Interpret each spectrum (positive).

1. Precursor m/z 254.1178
105.0335, 1000 C7H5O+
254.1182, 442 precursor
106.0370, 101
226.0871, 27
-> Ion formula C16H16NO2+; adduct and structure open. Estimated probability 0.98. Retention time: 263 s.

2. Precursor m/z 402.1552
402.1550, 1000 precursor
330.0978, 188 C17H16NO6+ (loss of C4H8O)
314.0663, 98 C16H12NO6+ (loss of C5H12O)
316.0796, 87 C16H14NO6+ (loss of C5H10O)
288.0846, 67 C15H14NO5+
372.1079, 53 C19H18NO7+ (loss of C2H6)
272.0550, 52 C14H10NO5+
286.0711, 49 C15H12NO5+
300.0508, 45 C15H10NO6+
273.0618, 41 C14H11NO5+•
287.0784, 39 C15H13NO5+•
297.0620, 35 C16H11NO5+•
331.1003, 34
311.0804, 28 C17H13NO5+•
298.0696, 25 C16H12NO5+
315.0714, 23
301.0561, 22
244.0587, 21 C13H10NO4+
317.0862, 16
373.1131, 15
289.0896, 14
257.0705, 14
-> C21H24NO7+; most likely C21H23NO7 as [M+H]+. No structure assigned. Estimated probability 0.96. Retention time: 266 s.

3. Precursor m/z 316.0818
316.0827, 1000 precursor
301.0578, 811 C15H11NO6+•
314.1431, 201
285.0597, 120
302.0616, 118
258.0398, 115 C13H8NO5+ (loss of C3H6O)
286.0363, 115 C14H8NO6+ (loss of C2H6)
186.0557, 84 C11H8NO2+
229.0801, 80
257.0731, 62
215.0583, 57
259.0424, 51
242.1167, 46
228.0255, 42
273.0977, 40
166.1578, 40
175.0372, 40
193.0694, 39
243.0524, 37
303.0704, 36
163.0392, 35 C9H7O3+
200.0721, 34
-> Ion formula C16H14NO6+; adduct and structure open. Estimated probability 0.92. Retention time: 269 s.

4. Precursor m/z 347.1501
245.0813, 1000 C14H13O4+
347.1502, 867 precursor
175.0371, 561
287.1270, 507 C17H19O4+ (loss of C2H4O2)
273.0752, 347 C15H13O5+ (loss of C4H10O)
227.0713, 302 C14H11O3+
219.0296, 298 C11H7O5+
231.0663, 257 C13H11O4+
246.0885, 161 C14H14O4+•
215.0363, 137
176.0432, 136
345.1342, 119
163.0418, 115
203.0329, 111 C11H7O4+
345.1159, 107
330.1358, 97
228.0826, 81
81.0724, 78
217.0865, 73 C13H13O3+
189.0543, 72 C11H9O3+
199.0730, 70
159.0428, 68
-> C19H23O6+; most likely C19H22O6 as [M+H]+. No structure assigned. Estimated probability 0.90. Retention time: 270 s.

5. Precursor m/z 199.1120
199.1119, 1000 precursor
157.0652, 342 C11H9O+ (loss of C3H6)
171.0801, 212 C12H11O+ (loss of C2H4)
184.0891, 163 C13H12O+•
129.0704, 139 C10H9+ (loss of C4H6O)
128.0620, 123 C10H8+•
145.0664, 113
158.0721, 100 C11H10O+•
170.0719, 77 C12H10O+•
169.0663, 73
171.1180, 55
141.0705, 54 C11H9+ (loss of C3H6O)
143.0843, 51
181.0984, 51
166.0779, 50 C13H10+•
165.0710, 47
183.0805, 37 C13H11O+ (loss of CH4)
156.0923, 33
115.0537, 31 C9H7+ (loss of C5H8O)
153.0694, 30 C12H9+ (loss of C2H6O)
131.0476, 29
107.0489, 25 C7H7O+ (loss of C7H8)
-> Ion formula C14H15O+; adduct and structure open. Estimated probability 1.00. Retention time: 276 s.

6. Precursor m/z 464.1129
464.1128, 1000 precursor
432.0850, 115 C17H12F2N7O5+ (loss of CH4O)
433.0929, 76 C17H13F2N7O5+•
419.0799, 40
305.0446, 28
404.0941, 26
447.1124, 24 C18H15F2N7O5+•
434.0908, 20
420.0856, 19
405.0977, 14
418.1050, 13 C17H14F2N7O4+ (loss of CH2O2)
224.1069, 12
449.0902, 10
446.1044, 10 C18H14F2N7O5+ (loss of H2O)
421.0854, 9
429.1564, 8
375.0880, 7
349.1058, 7
159.1171, 7
350.1170, 7
390.1105, 7 C16H14F2N7O3+ (loss of C2H2O3)
392.0812, 7
-> Ion C18H16F2N7O6+; neutral C18H15F2N7O6, RDBE 14; structure open. Retention time: 277 s.

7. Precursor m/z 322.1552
134.0602, 1000 C8H8NO+
189.1034, 128
322.1570, 115 precursor
116.0489, 70 C8H6N+
135.0636, 50
281.0775, 49
203.0351, 43
137.0593, 34
171.0923, 31
211.0987, 29
106.0650, 28
294.0383, 26
109.0667, 24
177.1030, 21
271.1245, 20
-> C19H20N3O2+; most likely C19H19N3O2 as [M+H]+. No structure assigned. Estimated probability 0.94. Retention time: 280 s.
Possible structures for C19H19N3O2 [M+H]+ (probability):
  CNc1ccccc1C(=O)N1CCOC(c2cccc(C#N)c2)C1 (in silico) 0.13
  other 0.87

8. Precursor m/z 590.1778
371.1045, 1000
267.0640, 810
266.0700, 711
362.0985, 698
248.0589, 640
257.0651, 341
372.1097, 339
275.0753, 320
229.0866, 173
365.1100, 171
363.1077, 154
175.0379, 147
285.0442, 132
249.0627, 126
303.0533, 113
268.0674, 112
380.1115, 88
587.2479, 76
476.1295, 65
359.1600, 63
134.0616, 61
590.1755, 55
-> Unassigned. Retention time: 281 s.

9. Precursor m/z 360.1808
360.1815, 1000 precursor
258.1125, 565 C15H16NO3+
188.0704, 314 C11H10NO2+
216.1017, 278 C13H14NO2+
230.1165, 85 C14H16NO2+
259.1163, 68
130.0639, 61
217.1038, 60
246.1122, 55 C14H16NO3+
358.1355, 52
276.1223, 48 C15H18NO4+ (loss of C5H8O)
240.0994, 46
158.0603, 45 C10H8NO+
208.0778, 36
231.1059, 34
202.0858, 33 C12H12NO2+
226.0857, 31 C14H12NO2+
183.0654, 29 C9H11O4+
225.0787, 27
196.0729, 27
342.1744, 25
189.0739, 20
-> C20H26NO5+; most likely C20H25NO5 as [M+H]+. No structure assigned. Estimated probability 0.93. Retention time: 283 s.

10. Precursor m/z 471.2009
471.2015, 1000 precursor
425.1960, 492 C25H29O6+ (loss of CH2O2)
161.0601, 392 C10H9O2+
427.2101, 160 C25H31O6+ (loss of CO2)
426.1996, 143
367.1914, 104 C23H27O4+
213.0904, 77 C14H13O2+
409.2017, 64 C25H29O5+ (loss of CH2O3)
453.1906, 59 C26H29O7+ (loss of H2O)
407.1873, 57 C25H27O5+ (loss of CH2O2 + H2O)
162.0623, 52
187.0761, 50 C12H11O2+
205.0523, 49
299.1292, 46
175.1121, 44
339.1956, 44 C22H27O3+
133.0642, 44 C9H9O+
428.2153, 43
175.0756, 43 C11H11O2+
95.0136, 42 C5H3O2+
411.1824, 40 C24H27O6+ (loss of C2H4O2)
197.0962, 37 C14H13O+
-> C26H30O8, [M+H]+: Limonin or an isomer (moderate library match). CC1(C)OC2CC(=O)OCC23C1CC(=O)C1(C)C3CCC2(C)C(c3ccoc3)OC(=O)C3OC321. Retention time: 286 s.

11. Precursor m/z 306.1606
134.0602, 1000 C8H8NO+
306.1605, 419 precursor
275.1176, 197 C18H15N2O+ (loss of CH5N)
135.0626, 99
247.1229, 93 C17H15N2+ (loss of C2H5NO)
130.0648, 87 C9H8N+
175.0872, 84 C10H11N2O+
171.0915, 75 C11H11N2+
189.1022, 52 C11H13N2O+
288.1519, 52
116.0498, 34
106.0652, 31
232.0979, 30
276.1197, 29
132.0811, 21
-> Ion formula C19H20N3O+; adduct and structure open. Estimated probability 1.00. Retention time: 287 s.

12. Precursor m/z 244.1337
188.0711, 1000 C11H10NO2+ (loss of C4H8)
244.1335, 469 precursor
134.0600, 124 C8H8NO+
189.0733, 118
160.0753, 40 C10H10NO+ (loss of C5H8O)
-> C15H18NO2+; most likely C15H17NO2 as [M+H]+. No structure assigned. Class: Quinolines and derivatives. Estimated probability 0.99. Retention time: 288 s.
Possible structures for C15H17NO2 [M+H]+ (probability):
  Cn1c(=O)c2c(c3ccccc31)OC(C)(C)CC2 0.20
  other 0.80

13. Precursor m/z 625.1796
324.0849, 1000
325.0883, 173
302.1024, 156 C16H16NO5+
287.0787, 52 C16H12N2NaO2+
342.0986, 30
303.1075, 29
326.0866, 27
612.1377, 22
-> Ion formula C32H30N2NaO10+; adduct and structure open. Class: Quinolines and derivatives. Estimated probability 0.98. Retention time: 292 s.

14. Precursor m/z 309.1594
135.0440, 1000 C8H7O2+
144.0806, 831 C10H10N+
309.1583, 145 precursor
145.0839, 109
136.0484, 81
166.0867, 77 C9H12NO2+
307.1615, 29
293.0629, 28
161.1307, 23
-> C19H21N2O2+; most likely C19H20N2O2 as [M+H]+. No structure assigned. Estimated probability 0.98. Retention time: 294 s.
Possible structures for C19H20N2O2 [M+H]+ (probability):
  N-[2-(1H-indol-3-yl)ethyl]-2-methoxy-N-methylbenzamide, COc1ccccc1C(=O)N(C)CCc1c[nH]c2ccccc12 0.30
  N-[2-(1H-indol-3-yl)ethyl]-4-methoxy-N-methylbenzamide, COc1ccc(C(=O)N(C)CCc2c[nH]c3ccccc23)cc1 0.07
  other 0.63

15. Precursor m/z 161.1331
161.1327, 1000 precursor
105.0696, 399 C8H9+ (loss of C4H8)
119.0850, 282 C9H11+ (loss of C3H6)
81.0700, 108 C6H9+ (loss of C6H8)
133.1019, 103 C10H13+ (loss of C2H4)
91.0544, 81 C7H7+ (loss of C5H10)
95.0859, 44 C7H11+ (loss of C5H6)
107.0846, 34 C8H11+ (loss of C4H6)
79.0549, 32 C6H7+ (loss of C6H10)
93.0694, 31 C7H9+ (loss of C5H8)
120.0893, 21
106.0676, 14
159.1169, 12
103.0563, 12
116.0593, 11
117.0703, 9
128.9460, 9
132.0905, 9
129.0596, 8
-> Ion formula C12H17+; adduct and structure open. Estimated probability 0.99. Retention time: 298 s.

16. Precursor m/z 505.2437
259.0977, 1000 C15H15O4+
281.0788, 863
505.2458, 541 precursor
189.0540, 316 C11H9O3+
369.2065, 282 C23H29O4+
341.2104, 272 C22H29O3+
245.0813, 260 C14H13O4+
485.1633, 259
285.1150, 246
161.0601, 212 C10H9O2+
385.2017, 199 C23H29O5+
229.0868, 169 C14H13O3+
260.1013, 166
367.1928, 160
281.1592, 145 C12H25O7+
175.0751, 134 C11H11O2+
487.2318, 134 C27H35O8+ (loss of H2O)
175.0373, 131
245.1187, 126 C15H17O3+
455.2060, 120 C26H31O7+ (loss of CH6O2)
386.2047, 117
243.1005, 115 C15H15O3+
-> Ion formula C27H37O9+; adduct and structure open. Estimated probability 0.96. Retention time: 301 s.

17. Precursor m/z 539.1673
281.0788, 1000
282.0819, 175
299.0900, 152
283.0937, 103 C15H16NaO4+
300.0886, 76
259.0978, 50 C15H15O4+
261.1101, 29
278.1825, 23
284.0987, 23
-> Ion formula C30H28NaO8+; adduct and structure open. Estimated probability 0.99. Retention time: 302 s.

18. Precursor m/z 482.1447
482.1440, 1000
272.0555, 572 C14H10NO5+
244.0599, 455 C13H10NO4+
273.0601, 229
464.1344, 188 C25H22NO8+ (loss of H2O)
274.0661, 69
465.1352, 68
229.0358, 62 C12H7NO4+•
365.1791, 58
201.0419, 53
479.1376, 49
245.0612, 47
251.0672, 40
189.0537, 32 C11H9O3+
269.0764, 29
452.1373, 28
267.1363, 26 C18H19O2+
259.0909, 24
261.1112, 24 C15H17O4+
241.0880, 22
337.1822, 21
205.0579, 20
-> C25H24NO9+; most likely C25H23NO9 as [M+H]+. No structure assigned. Estimated probability 0.93. Retention time: 304 s.

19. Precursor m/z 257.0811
257.0808, 1000 precursor
229.0496, 992 C13H9O4+ (loss of C2H4)
189.0548, 821 C11H9O3+ (loss of C4H4O)
205.0511, 482
227.0708, 423 C14H11O3+ (loss of CH2O)
201.0542, 309 C12H9O3+ (loss of C3H4O)
244.0721, 272 C14H12O4+•
217.0513, 249
229.0854, 220 C14H13O3+ (loss of CO)
213.0565, 215
230.0528, 189
173.0580, 188
187.0404, 167
144.0779, 166
203.0347, 166 C11H7O4+ (loss of C4H6)
243.0652, 151 C14H11O4+ (loss of CH2)
159.0443, 130 C10H7O2+ (loss of C5H6O2)
171.0781, 126
228.0761, 124
177.0526, 112
198.0674, 109 C13H10O2+•
202.0256, 104 C11H6O4+•
-> Ion formula C15H13O4+; adduct and structure open. Class: Coumarins and derivatives. Estimated probability 1.00. Retention time: 306 s.

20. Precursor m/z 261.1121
205.0495, 1000 C11H9O4+ (loss of C4H8)
261.1119, 302 precursor
259.0975, 160
190.0256, 156 C10H6O4+•
162.0317, 132 C9H6O3+•
206.0534, 99
230.0524, 75
229.0526, 70
189.0529, 56
228.0727, 49
227.0712, 40 C14H11O3+ (loss of CH6O)
245.0756, 37
219.0671, 35
243.1002, 33
177.0546, 31
134.0368, 26
217.0473, 26
121.0619, 25
163.0365, 23
203.0683, 23
244.1152, 21
202.0586, 21
-> C15H17O4+; most likely C15H16O4 as [M+H]+. No structure assigned. Estimated probability 0.97. Retention time: 307 s.

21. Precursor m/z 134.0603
134.0602, 1000 precursor
116.0491, 144 C8H6N+ (loss of H2O)
106.0653, 114 C7H8N+ (loss of CO)
91.0531, 46 C7H7+ (loss of HNCO)
79.0540, 26 C6H7+ (loss of C2HNO)
105.0394, 8
77.0392, 7 C6H5+ (loss of C2H3NO)
109.0636, 7
110.1260, 6
-> Ion formula C8H8NO+; adduct and structure open. Possibly formed in the source. Estimated probability 1.00. Retention time: 310 s.

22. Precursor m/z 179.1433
179.1435, 1000 precursor
109.0647, 397 C7H9O+ (loss of C5H10)
97.0643, 294 C6H9O+ (loss of C6H10)
161.1329, 62 C12H17+ (loss of H2O)
110.0677, 34
123.0816, 25
119.0863, 21 C9H11+ (loss of C3H8O)
98.0685, 19
121.1020, 18 C9H13+ (loss of C3H6O)
95.0878, 15
151.0771, 15
79.0554, 14
105.0687, 11
81.0698, 11
161.0959, 11
141.9533, 10
127.0644, 9
135.1168, 9
-> C12H19O+; most likely C12H18O as [M+H]+. No structure assigned. Estimated probability 0.97. Retention time: 312 s.
Possible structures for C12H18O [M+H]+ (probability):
  4a,5-dimethyl-3,4,5,6,7,8-hexahydronaphthalen-2-one, CC1CCCC2=CC(=O)CCC21C 0.14
  CC12CCCCCC1=CC(=O)CC2 0.10
  1-ethyl-7a-methyl-2,3,6,7-tetrahydro-1H-inden-5-one, CCC1CCC2=CC(=O)CCC21C 0.03
  CC1CCC2=CC(=O)CCC2(C)C1 (in silico) 0.03
  other 0.70

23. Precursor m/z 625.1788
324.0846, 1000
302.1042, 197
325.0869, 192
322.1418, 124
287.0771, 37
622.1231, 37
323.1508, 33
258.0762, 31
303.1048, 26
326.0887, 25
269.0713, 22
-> Ion formula C32H30N2NaO10+; adduct and structure open. Estimated probability 0.98. Retention time: 315 s.

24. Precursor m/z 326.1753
105.0333, 1000 C7H5O+
187.1122, 446 C13H15O+
308.1647, 391 C20H22NO2+ (loss of H2O)
205.1231, 171 C13H17O2+
121.0644, 151 C8H9O+
326.1761, 148 precursor
309.1692, 103
106.0366, 60
188.1154, 54
133.0646, 29
172.0882, 27
145.0647, 23
206.1259, 22
117.0698, 21
77.0380, 20
-> C20H24NO3+; most likely C20H23NO3 as [M+H]+. No structure assigned. Estimated probability 0.94. Retention time: 319 s.

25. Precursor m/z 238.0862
238.0866, 1000 precursor
121.0280, 169 C7H5O2+
91.0534, 26 C7H7+
220.0764, 24 C15H10NO+ (loss of H2O)
122.0324, 17
105.0348, 16
165.0717, 13
119.0495, 12 C8H7O+
192.0809, 6
183.0816, 5
-> C15H12NO2+; most likely C15H11NO2 as [M+H]+. No structure assigned. Estimated probability 0.87. Retention time: 320 s.

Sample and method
Source: Citrus sinensis
MS platform: maXis 4G
Preparation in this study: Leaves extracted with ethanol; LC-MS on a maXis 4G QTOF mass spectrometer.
Material: leaf
Extract: ethanol
Method: maXis 4G LC-MS
Title: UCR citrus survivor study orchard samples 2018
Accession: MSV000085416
